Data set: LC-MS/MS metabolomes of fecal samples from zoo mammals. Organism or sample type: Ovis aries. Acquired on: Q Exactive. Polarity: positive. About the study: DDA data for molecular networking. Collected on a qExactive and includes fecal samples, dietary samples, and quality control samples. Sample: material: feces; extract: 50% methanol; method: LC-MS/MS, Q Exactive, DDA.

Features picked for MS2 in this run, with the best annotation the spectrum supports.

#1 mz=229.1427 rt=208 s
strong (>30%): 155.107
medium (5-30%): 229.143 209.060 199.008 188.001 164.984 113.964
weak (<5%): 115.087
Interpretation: Composition C12H21O4+; not identified further. This ion alone may not settle the call.
Assigned peaks: 155.107 C9H15O2+; 229.143 precursor

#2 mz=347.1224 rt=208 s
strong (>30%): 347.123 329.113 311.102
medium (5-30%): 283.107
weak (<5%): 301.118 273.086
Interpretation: Ion C17H19N2O6+, likely [M+H]+ of C17H18N2O6; structure open.
Ranked candidates for C17H18N2O6 [M+H]+: 21% O=Cc1cc(CCC(=O)O)c(Cc2[nH]c(C=O)cc2CCC(=O)O)[nH]1; 79% none of these
Assigned peaks: 273.086 C14H13N2O4+; 283.107 C16H15N2O3+; 301.118 C16H17N2O4+; 311.102 C17H15N2O4+; 329.113 C17H17N2O5+; 347.123 precursor

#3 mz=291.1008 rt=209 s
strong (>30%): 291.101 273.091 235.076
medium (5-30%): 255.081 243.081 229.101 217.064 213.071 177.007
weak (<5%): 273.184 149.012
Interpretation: Formula only (level 4): ion C19H15O3+; adduct uncertain.
Assigned peaks: 213.071 C17H9+; 217.064 C16H9O+; 229.101 C18H13+; 235.076 C16H11O2+; 243.081 C18H11O+; 255.081 C19H11O+; 273.091 C19H13O2+; 291.101 precursor

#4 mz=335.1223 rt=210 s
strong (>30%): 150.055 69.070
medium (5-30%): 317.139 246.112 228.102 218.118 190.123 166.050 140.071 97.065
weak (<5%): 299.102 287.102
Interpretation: Composition C16H19N2O6+; not identified further.
Assigned peaks: 69.070 C5H9+; 97.065 C6H9O+; 140.071 C7H10NO2+; 150.055 C8H8NO2+; 166.050 C8H8NO3+; 190.123 C12H16NO+; 218.118 C13H16NO2+; 228.102 C14H14NO2+; 246.112 C14H16NO3+; 287.102 C15H15N2O4+; 299.102 C16H15N2O4+

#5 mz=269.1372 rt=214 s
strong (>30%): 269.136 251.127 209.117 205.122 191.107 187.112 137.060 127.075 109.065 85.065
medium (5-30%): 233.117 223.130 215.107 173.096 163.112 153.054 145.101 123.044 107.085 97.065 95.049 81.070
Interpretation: Composition C14H21O5+; not identified further.
Assigned peaks: 81.070 C6H9+; 85.065 C5H9O+; 95.049 C6H7O+; 97.065 C6H9O+; 107.085 C8H11+; 109.065 C7H9O+; 123.044 C7H7O2+; 127.075 C7H11O2+; 137.060 C8H9O2+; 145.101 C11H13+; 153.054 C8H9O3+; 163.112 C11H15O+; 173.096 C12H13O+; 187.112 C13H15O+; 191.107 C12H15O2+; 205.122 C13H17O2+; 209.117 C12H17O3+; 215.107 C14H15O2+; 233.117 C14H17O3+; 251.127 C14H19O4+; 269.136 precursor

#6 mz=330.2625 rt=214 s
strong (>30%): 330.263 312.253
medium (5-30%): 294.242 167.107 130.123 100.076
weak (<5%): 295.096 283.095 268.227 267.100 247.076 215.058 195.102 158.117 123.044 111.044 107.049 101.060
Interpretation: Composition C18H36NO4+; not identified further.
Assigned peaks: 100.076 C5H10NO+; 101.060 C5H9O2+; 107.049 C7H7O+; 111.044 C6H7O2+; 123.044 C7H7O2+; 130.123 C7H16NO+; 158.117 C8H16NO2+; 167.107 C10H15O2+; 268.227 C16H30NO2+; 294.242 C18H32NO2+; 312.253 C18H34NO3+; 330.263 precursor

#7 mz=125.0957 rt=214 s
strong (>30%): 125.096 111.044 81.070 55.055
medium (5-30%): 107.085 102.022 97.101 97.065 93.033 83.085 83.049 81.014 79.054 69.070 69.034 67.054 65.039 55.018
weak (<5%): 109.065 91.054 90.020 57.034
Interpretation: Composition C8H13O+; not identified further.
Assigned peaks: 55.018 C3H3O+; 55.055 C4H7+; 57.034 C3H5O+; 65.039 C5H5+; 67.054 C5H7+; 69.034 C4H5O+; 69.070 C5H9+; 79.054 C6H7+; 81.070 C6H9+; 83.049 C5H7O+; 83.085 C6H11+; 91.054 C7H7+; 97.065 C6H9O+; 97.101 C7H13+; 107.085 C8H11+; 109.065 C7H9O+; 125.096 precursor

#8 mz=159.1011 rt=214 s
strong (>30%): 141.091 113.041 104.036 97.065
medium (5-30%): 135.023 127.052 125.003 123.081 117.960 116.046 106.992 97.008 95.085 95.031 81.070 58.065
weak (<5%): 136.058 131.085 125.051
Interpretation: Ion C8H15O3+, likely [M+H]+ of C8H14O3; structure open.
Assigned peaks: 81.070 C6H9+; 95.085 C7H11+; 97.065 C6H9O+; 123.081 C8H11O+; 141.091 C8H13O2+

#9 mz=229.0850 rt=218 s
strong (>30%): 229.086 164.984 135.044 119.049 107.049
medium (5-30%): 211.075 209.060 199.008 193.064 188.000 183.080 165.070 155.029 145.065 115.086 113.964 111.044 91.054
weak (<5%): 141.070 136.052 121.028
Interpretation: Formula C14H12O3, ion [M+H]+. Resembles Resveratrol (c1cc(O)ccc1C=Cc1cc(O)cc(O)c1) but not peak for peak; possibly an isomer.
Assigned peaks: 91.054 C7H7+; 107.049 C7H7O+; 111.044 C6H7O2+; 119.049 C8H7O+; 121.028 C7H5O2+; 135.044 C8H7O2+; 141.070 C11H9+; 145.065 C10H9O+; 165.070 C13H9+; 183.080 C13H11O+; 193.064 C14H9O+; 211.075 C14H11O2+; 229.086 precursor

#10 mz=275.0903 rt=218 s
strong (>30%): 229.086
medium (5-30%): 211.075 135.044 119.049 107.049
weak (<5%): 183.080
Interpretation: Ion C15H15O5+, likely [M+H]+ of C15H14O5; structure open.
Assigned peaks: 107.049 C7H7O+; 119.049 C8H7O+; 135.044 C8H7O2+; 183.080 C13H11O+; 211.075 C14H11O2+; 229.086 C14H13O3+

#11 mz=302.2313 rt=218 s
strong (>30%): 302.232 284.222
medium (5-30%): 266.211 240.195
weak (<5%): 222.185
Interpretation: Ion C16H32NO4+, likely [M+H]+ of C16H31NO4; structure open.
Assigned peaks: 222.185 C14H24NO+; 240.195 C14H26NO2+; 266.211 C16H28NO2+; 284.222 C16H30NO3+; 302.232 precursor

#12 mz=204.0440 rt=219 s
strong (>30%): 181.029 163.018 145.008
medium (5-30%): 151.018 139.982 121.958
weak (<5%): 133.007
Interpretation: No annotation.

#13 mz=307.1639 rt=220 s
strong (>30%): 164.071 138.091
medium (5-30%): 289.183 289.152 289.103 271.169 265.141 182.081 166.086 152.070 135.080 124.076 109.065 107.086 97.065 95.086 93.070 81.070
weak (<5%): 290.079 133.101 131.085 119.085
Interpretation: Ion formula probably C16H23N2O4+.
Assigned peaks: 81.070 C6H9+; 93.070 C7H9+; 95.086 C7H11+; 97.065 C6H9O+; 107.086 C8H11+; 109.065 C7H9O+; 119.085 C9H11+; 124.076 C7H10NO+; 131.085 C10H11+; 133.101 C10H13+; 135.080 C9H11O+; 138.091 C8H12NO+; 152.070 C8H10NO2+; 164.071 C9H10NO2+; 166.086 C9H12NO2+; 182.081 C9H12NO3+

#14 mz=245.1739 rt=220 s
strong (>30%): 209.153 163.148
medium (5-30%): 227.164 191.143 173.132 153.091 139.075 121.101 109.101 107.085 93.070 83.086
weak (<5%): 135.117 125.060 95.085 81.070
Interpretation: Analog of 3-hydroxylauric acid (CCCCCCCCCC(O)CC(=O)O); mass difference +27.9949, +CO. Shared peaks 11, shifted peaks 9. Formula C13H24O4, [M+H]+. Treat the relationship as a lead only.
Assigned peaks: 81.070 C6H9+; 83.086 C6H11+; 93.070 C7H9+; 95.085 C7H11+; 107.085 C8H11+; 109.101 C8H13+; 121.101 C9H13+; 125.060 C7H9O2+; 135.117 C10H15+; 163.148 C12H19+; 191.143 C13H19O+; 209.153 C13H21O2+; 227.164 C13H23O3+

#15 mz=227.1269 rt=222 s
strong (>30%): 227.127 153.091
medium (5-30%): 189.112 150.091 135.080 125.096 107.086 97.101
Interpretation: Composition C12H19O4+; not identified further.
Assigned peaks: 97.101 C7H13+; 107.086 C8H11+; 125.096 C8H13O+; 135.080 C9H11O+; 153.091 C9H13O2+; 189.112 C9H17O4+; 227.127 precursor

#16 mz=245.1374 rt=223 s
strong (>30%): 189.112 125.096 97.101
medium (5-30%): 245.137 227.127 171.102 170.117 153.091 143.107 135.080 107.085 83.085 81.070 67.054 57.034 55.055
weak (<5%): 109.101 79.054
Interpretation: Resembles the [M+H]+ spectrum of Diethyl 2-methyl-3-oxosuccinate (CCOC(=O)C(=O)C(C)C(=O)OCC, m/z 203.0914); the precursor differs by +C3H6. 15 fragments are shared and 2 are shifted. Formula C12H20O5, [M+H]+. The formula is firmer than the structure.
Assigned peaks: 55.055 C4H7+; 57.034 C3H5O+; 67.054 C5H7+; 79.054 C6H7+; 81.070 C6H9+; 83.085 C6H11+; 97.101 C7H13+; 107.085 C8H11+; 109.101 C8H13+; 125.096 C8H13O+; 135.080 C9H11O+; 153.091 C9H13O2+; 171.102 C9H15O3+; 189.112 C9H17O4+; 245.137 precursor

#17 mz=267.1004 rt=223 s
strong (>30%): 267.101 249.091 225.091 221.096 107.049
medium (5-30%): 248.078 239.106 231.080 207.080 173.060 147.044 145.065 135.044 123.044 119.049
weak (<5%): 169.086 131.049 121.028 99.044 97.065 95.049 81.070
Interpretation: Composition C17H15O3+; not identified further.
Assigned peaks: 81.070 C6H9+; 95.049 C6H7O+; 97.065 C6H9O+; 99.044 C5H7O2+; 107.049 C7H7O+; 119.049 C8H7O+; 121.028 C7H5O2+; 123.044 C7H7O2+; 131.049 C9H7O+; 135.044 C8H7O2+; 145.065 C10H9O+; 147.044 C9H7O2+; 173.060 C11H9O2+; 207.080 C15H11O+; 221.096 C16H13O+; 225.091 C15H13O2+; 231.080 C17H11O+; 239.106 C16H15O2+; 249.091 C17H13O2+; 267.101 precursor

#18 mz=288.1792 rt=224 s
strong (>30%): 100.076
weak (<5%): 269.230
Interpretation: Ion C14H26NO5+, likely [M+H]+ of C14H25NO5; structure open.
Assigned peaks: 100.076 C5H10NO+

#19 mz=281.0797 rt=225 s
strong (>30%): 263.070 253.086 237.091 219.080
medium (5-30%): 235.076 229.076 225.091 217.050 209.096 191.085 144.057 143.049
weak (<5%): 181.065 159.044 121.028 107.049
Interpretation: Composition C17H13O4+; not identified further.
Assigned peaks: 107.049 C7H7O+; 121.028 C7H5O2+; 143.049 C10H7O+; 144.057 C10H8O+•; 159.044 C10H7O2+; 181.065 C13H9O+; 191.085 C15H11+; 209.096 C15H13O+; 217.050 C12H9O4+; 219.080 C16H11O+; 225.091 C15H13O2+; 235.076 C16H11O2+; 237.091 C16H13O2+; 253.086 C16H13O3+; 263.070 C17H11O3+

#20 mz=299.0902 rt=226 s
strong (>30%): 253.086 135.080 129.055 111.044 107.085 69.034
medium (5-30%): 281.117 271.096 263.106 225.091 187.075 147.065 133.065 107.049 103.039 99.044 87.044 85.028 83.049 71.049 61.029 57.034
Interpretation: Composition C17H15O5+; not identified further.
Assigned peaks: 57.034 C3H5O+; 61.029 C2H5O2+; 69.034 C4H5O+; 71.049 C4H7O+; 83.049 C5H7O+; 85.028 C4H5O2+; 87.044 C4H7O2+; 99.044 C5H7O2+; 103.039 C4H7O3+; 107.049 C7H7O+; 111.044 C6H7O2+; 129.055 C6H9O3+; 133.065 C9H9O+; 135.080 C9H11O+; 187.075 C12H11O2+; 225.091 C15H13O2+; 253.086 C16H13O3+; 271.096 C16H15O4+

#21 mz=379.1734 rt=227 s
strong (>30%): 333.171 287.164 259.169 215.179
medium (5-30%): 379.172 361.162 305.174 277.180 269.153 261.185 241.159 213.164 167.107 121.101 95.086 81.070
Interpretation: Ion C20H27O7+, likely [M+H]+ of C20H26O7; structure open.
Ranked candidates for C20H26O7 [M+H]+: 8% gibberellin A17, C=C1CC23CC1(O)CCC2C1(C(=O)O)CCCC(C)(C(=O)O)C1C3C(=O)O; 8% Viburspiran, CCCCCC1C2C(=O)OC(=O)C23CCC12C(=O)OC(=O)C2CC(C)C3O; 84% none of these
Assigned peaks: 81.070 C6H9+; 95.086 C7H11+; 121.101 C9H13+; 167.107 C10H15O2+; 213.164 C16H21+; 215.179 C16H23+; 241.159 C17H21O+; 259.169 C17H23O2+; 261.185 C17H25O2+; 269.153 C18H21O2+; 277.180 C17H25O3+; 287.164 C18H23O3+; 305.174 C18H25O4+; 333.171 C19H25O5+; 379.172 precursor

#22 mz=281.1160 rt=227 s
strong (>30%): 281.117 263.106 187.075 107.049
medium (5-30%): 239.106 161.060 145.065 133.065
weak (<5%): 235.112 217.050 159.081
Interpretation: Composition C18H17O3+; not identified further.
Assigned peaks: 107.049 C7H7O+; 133.065 C9H9O+; 145.065 C10H9O+; 159.081 C11H11O+; 161.060 C10H9O2+; 187.075 C12H11O2+; 235.112 C17H15O+; 239.106 C16H15O2+; 263.106 C18H15O2+; 281.117 precursor

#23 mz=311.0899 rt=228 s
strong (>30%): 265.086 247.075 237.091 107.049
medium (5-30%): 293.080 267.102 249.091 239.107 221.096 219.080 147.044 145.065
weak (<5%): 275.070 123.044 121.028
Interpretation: Ion C18H15O5+, likely [M+H]+ of C18H14O5; structure open.
Assigned peaks: 107.049 C7H7O+; 121.028 C7H5O2+; 123.044 C7H7O2+; 145.065 C10H9O+; 147.044 C9H7O2+; 219.080 C16H11O+; 221.096 C16H13O+; 237.091 C16H13O2+; 239.107 C16H15O2+; 247.075 C17H11O2+; 249.091 C17H13O2+; 265.086 C17H13O3+; 267.102 C17H15O3+; 275.070 C18H11O3+; 293.080 C18H13O4+

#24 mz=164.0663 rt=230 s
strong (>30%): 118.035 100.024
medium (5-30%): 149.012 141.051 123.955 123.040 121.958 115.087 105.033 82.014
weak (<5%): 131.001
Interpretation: No confident match or formula.

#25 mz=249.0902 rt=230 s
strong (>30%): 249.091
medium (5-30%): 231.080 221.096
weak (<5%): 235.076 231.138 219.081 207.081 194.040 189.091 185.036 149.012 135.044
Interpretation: Composition C17H13O2+; not identified further.
Assigned peaks: 135.044 C8H7O2+; 207.081 C15H11O+; 219.081 C16H11O+; 221.096 C16H13O+; 231.080 C17H11O+; 235.076 C16H11O2+; 249.091 precursor
